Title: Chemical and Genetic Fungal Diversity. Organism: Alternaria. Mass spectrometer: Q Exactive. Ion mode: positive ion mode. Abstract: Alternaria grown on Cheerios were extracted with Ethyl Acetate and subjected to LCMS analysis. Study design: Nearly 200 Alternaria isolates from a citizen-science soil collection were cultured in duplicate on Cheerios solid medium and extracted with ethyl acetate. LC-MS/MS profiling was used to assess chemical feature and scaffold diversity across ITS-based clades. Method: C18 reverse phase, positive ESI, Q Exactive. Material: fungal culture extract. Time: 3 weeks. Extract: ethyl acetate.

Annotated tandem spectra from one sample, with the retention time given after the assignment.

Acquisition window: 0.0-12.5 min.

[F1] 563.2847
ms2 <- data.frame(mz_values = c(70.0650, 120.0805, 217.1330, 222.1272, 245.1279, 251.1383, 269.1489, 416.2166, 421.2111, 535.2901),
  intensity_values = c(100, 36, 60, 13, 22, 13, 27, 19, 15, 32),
  ann = c("C4H8N+", "C8H10N+", "C13H17N2O+", "C16H16N+", "C14H17N2O2+", "C13H19N2O3+", "C13H21N2O4+", "C22H30N3O5+", "C25H29N2O4+", "C30H39N4O5+ loss of CO"))
-> Likely formula C31H38N4O6 ([M+H]+, ion C31H39N4O6+). Class: Peptidomimetics. Observed at 5.7 min.
Structure candidates for C31H38N4O6 [M+H]+, most likely first: CC1NC(=O)C(C(C)C)OC(=O)C(Cc2ccccc2)NC(=O)C(Cc2ccccc2)NC(=O)C2CCCN2C1=O (in silico) (0.21); COC(=O)CCCCC1NC(=O)C2CCCN2C(=O)C(Cc2ccccc2)NC(=O)C(Cc2ccccc2)NC1=O (0.03); something else (0.76)

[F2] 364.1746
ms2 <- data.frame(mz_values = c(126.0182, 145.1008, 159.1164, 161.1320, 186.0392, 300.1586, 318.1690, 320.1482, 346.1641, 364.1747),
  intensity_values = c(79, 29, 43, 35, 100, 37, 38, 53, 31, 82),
  ann = c("C5H4NO3+", "C11H13+", "C12H15+", "C12H17+", "C7H8NO5+", "C18H22NO3+ loss of CH2O2 + H2O", "C18H24NO4+ loss of CH2O2", "C17H22NO5+ loss of C2H4O", "C19H24NO5+ loss of H2O", "precursor"))
-> Ion formula C19H26NO6+; adduct and structure open. Observed at 3.7 min.

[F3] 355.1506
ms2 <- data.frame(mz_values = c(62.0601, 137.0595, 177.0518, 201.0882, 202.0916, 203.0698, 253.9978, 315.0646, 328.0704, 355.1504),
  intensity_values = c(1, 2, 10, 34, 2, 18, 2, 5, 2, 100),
  ann = c(NA, "C8H9O2+", "C8H10NaO3+", "C11H14NaO2+", NA, "C12H11O3+", NA, NA, NA, "precursor"))
-> Likely formula C19H24O5 ([M+Na]+, ion C19H24NaO5+). Observed at 4.4 min.

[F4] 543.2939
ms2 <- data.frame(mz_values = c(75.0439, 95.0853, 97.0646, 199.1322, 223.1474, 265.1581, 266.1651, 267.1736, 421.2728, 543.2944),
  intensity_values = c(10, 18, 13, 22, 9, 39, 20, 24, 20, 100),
  ann = c("C3H7O2+", "C7H11+", "C6H9O+", "C11H19O3+", "C17H19+", "C19H21O+", "C19H22O+•", "C19H23O+", "C28H37O3+", "precursor"))
-> The ion is best explained as C31H43O8+. Observed at 4.9 min.

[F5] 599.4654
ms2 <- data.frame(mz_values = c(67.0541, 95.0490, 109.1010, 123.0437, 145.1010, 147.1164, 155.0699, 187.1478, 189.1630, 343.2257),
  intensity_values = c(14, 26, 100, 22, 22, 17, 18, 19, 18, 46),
  ann = c("C5H7+", "C6H7O+", "C8H13+", "C7H7O2+", "C11H13+", "C11H15+", "C8H11O3+", "C14H19+", "C14H21+", "C22H31O3+"))
-> Ion formula probably C38H63O5+. Observed at 10.7 min.

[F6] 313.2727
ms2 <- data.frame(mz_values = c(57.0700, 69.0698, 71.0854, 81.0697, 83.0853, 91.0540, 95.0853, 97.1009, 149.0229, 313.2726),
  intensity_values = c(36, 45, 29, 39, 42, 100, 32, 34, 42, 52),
  ann = c("C4H9+", "C5H9+", "C5H11+", "C6H9+", "C6H11+", "C7H7+", "C7H11+", "C7H13+", NA, "precursor"))
-> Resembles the [M+H]+ spectrum of Methyl 12-hydroxyoctadecanoate (CCCCCCC(O)CCCCCCCCCCC(=O)OC, m/z 315.2894); the precursor differs by -H2. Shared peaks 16, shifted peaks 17. So [M+H]+ of C19H36O3. Most simply two fewer hydrogens (one more ring or double bond), position undetermined. The formula is firmer than the structure. Observed at 7.0 min.

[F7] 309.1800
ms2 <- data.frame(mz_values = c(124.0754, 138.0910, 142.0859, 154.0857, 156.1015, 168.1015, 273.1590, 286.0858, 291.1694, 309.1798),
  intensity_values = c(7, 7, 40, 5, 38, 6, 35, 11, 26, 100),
  ann = c("C7H10NO+", "C8H12NO+", "C7H12NO2+", "C8H12NO2+", "C8H14NO2+", "C9H14NO2+", "C16H21N2O2+ loss of 2 H2O", NA, "C16H23N2O3+ loss of H2O", "precursor"))
-> Ion formula probably C16H25N2O4+. Observed at 4.7 min.

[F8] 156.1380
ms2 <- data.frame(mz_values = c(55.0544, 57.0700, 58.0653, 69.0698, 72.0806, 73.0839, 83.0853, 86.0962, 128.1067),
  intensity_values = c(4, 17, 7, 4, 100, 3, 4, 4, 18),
  ann = c(NA, "C4H9+ loss of C5H9NO", "C3H8N+ loss of C6H10O", NA, "C4H10N+ loss of C5H8O", NA, NA, "C5H12N+ loss of C4H6O", "C7H14NO+ loss of C2H4"))
-> Ion formula C9H18NO+; adduct and structure open. Observed at 3.6 min.
Structure candidates, most likely first: Imagabalin, CCCC(C)CC(N)CC(=O)O as [M+H-H2O]+ (0.22); 5-amino-2,6-dimethylhept-2-en-4-one, CC(C)=CC(=O)C(N)C(C)C as [M+H]+ (0.09); 5-amino-2-methyloct-2-en-4-one, CCCC(N)C(=O)C=C(C)C as [M+H]+ (0.04); something else (0.65)

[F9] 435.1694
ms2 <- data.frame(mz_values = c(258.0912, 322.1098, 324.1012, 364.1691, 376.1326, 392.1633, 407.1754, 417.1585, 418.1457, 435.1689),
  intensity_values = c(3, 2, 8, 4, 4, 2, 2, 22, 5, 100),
  ann = c("C18H12NO+", "C22H14N2O+•", "C22H14NO2+", "C26H22NO+ loss of C2HNO2", "C26H18NO2+ loss of C2H5NO", "C27H22NO2+ loss of HNCO", "C27H23N2O2+ loss of CO", "C28H21N2O2+ loss of H2O", NA, "precursor"))
-> Likely formula C28H22N2O3 ([M+H]+, ion C28H23N2O3+). Observed at 3.2 min.

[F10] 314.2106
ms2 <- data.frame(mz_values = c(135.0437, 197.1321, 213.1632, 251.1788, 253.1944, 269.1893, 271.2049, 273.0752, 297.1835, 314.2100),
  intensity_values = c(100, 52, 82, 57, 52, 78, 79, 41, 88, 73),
  ann = c("C8H7O2+", "C15H17+", "C16H21+", "C19H23+ loss of CH5NO2", "C19H25+ loss of CH3NO2", "C19H25O+ loss of CH3NO", "C19H27O+ loss of HNCO", NA, "C20H25O2+ loss of NH3", "precursor"))
-> Ion formula C20H28NO2+; adduct and structure open. Observed at 5.4 min.
